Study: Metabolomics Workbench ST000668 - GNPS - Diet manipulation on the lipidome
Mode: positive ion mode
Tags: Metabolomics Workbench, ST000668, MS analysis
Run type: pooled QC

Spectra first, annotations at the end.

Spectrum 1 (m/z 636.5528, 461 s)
[636.554,711](C39H74NO5+ (precursor)) [619.527,247](C39H71O5+ (loss of NH3)) [601.517,999](C39H69O4+ (loss of H2O + NH3)) [527.480,11] [339.289,687](C21H39O3+) [337.273,621](C21H37O3+) [265.251,17] [263.235,31]
[245.225,15]
Spectrum 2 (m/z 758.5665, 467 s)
[758.567,999](C42H81NO8P+ (precursor)) [756.139,6] [641.508,249] [184.072,222](C5H15NO4P+)
Spectrum 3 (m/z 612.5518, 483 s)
[612.552,178](C37H74NO5+ (precursor)) [599.511,40] [595.527,28] [577.516,999](C37H69O4+ (loss of H2O + NH3)) [576.568,51] [369.349,39] [339.288,214](C21H39O3+) [313.272,231](C19H37O3+)
[265.252,11] [264.267,11] [236.236,16]
Spectrum 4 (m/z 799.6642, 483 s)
[799.662,999](C46H92N2O6P+ (precursor)) [797.108,6] [781.662,14](C46H90N2O5P+ (loss of H2O)) [612.551,51] [599.510,7] [595.529,7] [577.516,353] [576.569,9]
[339.288,53](C21H39O3+) [313.273,55](C19H37O3+) [184.073,316](C5H15NO4P+)
Spectrum 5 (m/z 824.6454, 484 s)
[824.648,999](C48H91NO7P+ (precursor)) [822.019,7] [813.680,403] [795.668,18] [776.590,8] [184.073,419](C5H15NO4P+) [125.000,6]
Spectrum 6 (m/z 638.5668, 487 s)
[638.570,410](C39H76NO5+ (precursor)) [621.542,68](C39H73O5+ (loss of NH3)) [603.533,999](C39H71O4+ (loss of H2O + NH3)) [341.304,12] [339.289,879](C21H39O3+) [265.252,19]
Spectrum 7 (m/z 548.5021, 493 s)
[548.501,672](C35H66NO3+ (precursor)) [531.474,123](C35H63O3+ (loss of NH3)) [475.413,999](C31H55O3+ (loss of C4H11N)) [419.351,848](C27H47O3+) [219.174,30] [205.121,33] [167.070,206](C9H11O3+) [163.111,57](C11H15O+)
[149.060,390](C9H9O2+) [121.064,11] [107.050,87](C7H7O+)
Spectrum 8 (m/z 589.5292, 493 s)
[589.527,774](C37H69N2O3+ (precursor)) [548.501,634](C35H66NO3+ (loss of C2H3N)) [535.471,11] [531.473,98](C35H63O3+ (loss of C2H6N2)) [475.412,999](C31H55O3+) [419.350,908](C27H47O3+) [227.128,13] [221.113,99]
[219.174,48](C15H23O+) [205.121,41](C13H17O2+) [167.070,76](C9H11O3+) [163.112,96](C11H15O+) [149.060,240](C9H9O2+) [59.063,631]
Spectrum 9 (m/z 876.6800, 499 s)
[876.677,999](C52H95NO7P+ (precursor)) [873.872,7] [835.661,139](C50H92O7P+ (loss of C2H3N)) [826.657,12] [776.586,35] [652.595,18] [184.072,111](C5H15NO4P+)
Spectrum 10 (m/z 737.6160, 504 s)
[737.611,362](C47H81N2O4+ (precursor)) [714.595,261] [714.545,23] [696.658,20] [696.631,22] [696.591,160](C45H78NO4+ (loss of C2H3N)) [696.515,37] [679.563,51](C45H75O4+ (loss of C2H6N2))
[661.547,109] [628.547,74](C44H70NO+) [581.555,29] [581.531,31] [550.625,739] [467.431,21] [467.404,33] [439.372,52]
[436.344,39] [413.268,117](C26H37O4+) [391.283,92](C24H39O4+) [383.316,22] [370.354,37] [369.350,999](C27H45+) [367.335,39] [355.285,34]
[311.213,26] [293.212,37] [287.271,22] [273.262,26] [243.207,27] [215.180,21] [201.162,21] [161.133,42](C12H17+)
[149.132,25] [147.117,39] [135.118,21] [59.063,111]
Spectrum 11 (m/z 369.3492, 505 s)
[369.349,999](C27H45+ (precursor)) [161.134,240] [149.134,173] [147.116,172](C11H15+) [145.102,57](C11H13+) [135.113,302] [133.100,736](C10H13+) [123.119,52]
[121.100,208](C9H13+) [119.086,361](C9H11+) [109.101,49](C8H13+) [95.083,92] [57.071,107] [55.058,175]
Spectrum 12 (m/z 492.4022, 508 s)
[429.369,999](C29H49O2+ (loss of CH5NO2)) [429.318,45] [429.294,11] [429.234,79] [423.228,22] [419.234,22] [411.360,33] [383.325,23]
[363.170,86] [233.158,17] [219.134,32] [205.124,119](C13H17O2+) [205.114,16] [201.126,46](C14H17O+) [191.110,97] [177.095,89]
[175.114,47] [173.131,14] [165.090,561](C10H13O2+) [163.111,144](C11H15O+) [160.087,11] [149.094,99] [139.077,26] [135.117,13]
[135.075,13] [102.128,372]
Spectrum 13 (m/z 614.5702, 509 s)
[614.567,111](C37H76NO5+ (precursor)) [597.542,18] [579.531,999](C37H71O4+ (loss of H2O + NH3)) [532.460,11] [532.437,29] [532.378,14] [515.410,119] [492.399,19]
[492.334,14] [429.369,124] [341.303,172](C21H41O3+) [329.212,44] [327.289,53](C20H39O3+) [313.273,181](C19H37O3+) [165.090,22] [143.016,37]
Spectrum 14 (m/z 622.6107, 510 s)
[622.611,179](C40H80NO3+ (precursor)) [604.600,999](C40H78NO2+ (loss of H2O)) [586.589,84](C40H76NO+ (loss of 2 H2O)) [574.590,20] [282.277,49](C18H36NO+) [264.267,392](C18H34N+) [252.267,31] [250.251,14]
[236.236,34]
Spectrum 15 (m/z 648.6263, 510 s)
[648.627,246](C42H82NO3+ (precursor)) [640.585,48] [630.616,999](C42H80NO2+ (loss of H2O)) [622.609,52](C40H80NO3+ (loss of C2H2)) [612.603,78](C42H78NO+ (loss of 2 H2O)) [605.548,178] [604.601,302](C40H78NO2+ (loss of C2H4O)) [600.604,16]
[586.590,31] [341.304,58](C21H41O3+) [339.288,48](C21H39O3+) [282.278,65](C18H36NO+) [264.268,476](C18H34N+) [262.251,11] [252.267,35]
Spectrum 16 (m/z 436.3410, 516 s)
[436.339,326](C26H46NO4+ (precursor)) [419.313,14] [392.877,27] [392.721,14] [391.282,329](C24H39O4+ (loss of C2H7N)) [383.322,27] [355.269,13] [307.995,30]
[279.155,163] [275.165,23] [262.979,22] [261.144,20] [209.077,40] [167.033,203](C8H7O4+) [149.023,999](C8H5O3+) [121.028,23]
[71.087,17] [57.072,33]
Spectrum 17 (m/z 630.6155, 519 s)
[630.616,999](C42H80NO2+ (precursor)) [612.602,98](C42H78NO+ (loss of H2O)) [600.602,20](C41H78NO+ (loss of CH2O)) [280.265,100](C18H34NO+) [264.267,130](C18H34N+) [262.253,381](C18H32N+) [250.250,72](C17H32N+) [88.124,5]
Spectrum 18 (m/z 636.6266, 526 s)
[636.624,206](C41H82NO3+ (precursor)) [618.615,999](C41H80NO2+ (loss of H2O)) [600.604,89](C41H78NO+ (loss of 2 H2O)) [588.605,17] [354.370,11] [282.277,48](C18H36NO+) [278.280,10] [268.261,19]
[264.267,356](C18H34N+) [252.266,29] [250.251,110](C17H32N+) [236.236,16]

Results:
1 (636.5528): Fragments are those of a diacylglycerol. Mass fits DG 18:1_18:2, C39H70O5, as [M+NH4]+.
2 (758.5665): Lipid PC 34:2 (C42H80NO8P, [M+H]+); chains and positions are not fixed. Estimated probability 0.92.
3 (612.5518): Lipid: DG 16:0_18:1 (C37H70O5, [M+NH4]+).
4 (799.6642): Level 3: SM 41:2;O2 | C46H91N2O6P | [M+H]+.
5 (824.6454): ether phosphatidylcholine; PC O-40:4; C48H90NO7P; [M+H]+.
6 (638.5668): DG 18:1_18:1, C39H72O5, [M+NH4]+; diacylglycerol by its class-specific fragments. Double-bond positions are not determined.
7 (548.5021): Ion formula C35H66NO3+; adduct and structure open.
8 (589.5292): Ion formula C37H69N2O3+; adduct and structure open. This ion alone may not settle the call. Estimated probability 0.95.
9 (876.6800): Level 3: PC O-44:6 | C52H94NO7P | [M+H]+.
10 (737.6160): Ion formula C47H81N2O4+; adduct and structure open. This ion alone may not settle the call. Estimated probability 0.91.
11 (369.3492): Ion formula C27H45+; adduct and structure open. Possibly formed in the source. Estimated probability 0.93.
12 (492.4022): Ion formula C30H54NO4+; adduct and structure open. Estimated probability 0.95.
13 (614.5702): Ion formula probably C37H76NO5+.
14 (622.6107): [M+H]+ of Cer 18:1;O2/22:0, C40H79NO3 (rule-based lipid annotation).
15 (648.6263): Level 3: Cer 18:1;O2/24:1 | C42H81NO3 | [M+H]+.
16 (436.3410): Ion C26H46NO4+, likely [M+NH4]+ of C26H42O4; structure open. Class: Benzene and substituted derivatives. Estimated probability 0.93.
17 (630.6155): Ion formula C42H80NO2+; adduct and structure open.
18 (636.6266): Lipid: Cer 41:1;O2 (C41H81NO3, [M+H]+).
